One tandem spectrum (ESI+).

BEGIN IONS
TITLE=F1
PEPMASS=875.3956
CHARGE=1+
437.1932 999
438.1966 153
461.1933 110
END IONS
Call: Not annotated. Eluted at 360 s.

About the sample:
Organism or sample type: Alternaria
MS platform: Q Exactive
Preparation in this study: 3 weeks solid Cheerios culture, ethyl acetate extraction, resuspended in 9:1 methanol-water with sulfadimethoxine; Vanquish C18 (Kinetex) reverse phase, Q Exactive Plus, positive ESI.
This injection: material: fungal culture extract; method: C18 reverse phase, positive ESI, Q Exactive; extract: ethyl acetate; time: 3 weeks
Project: Chemical and Genetic Fungal Diversity
Tags: LCMS, ALTERNARIA
MassIVE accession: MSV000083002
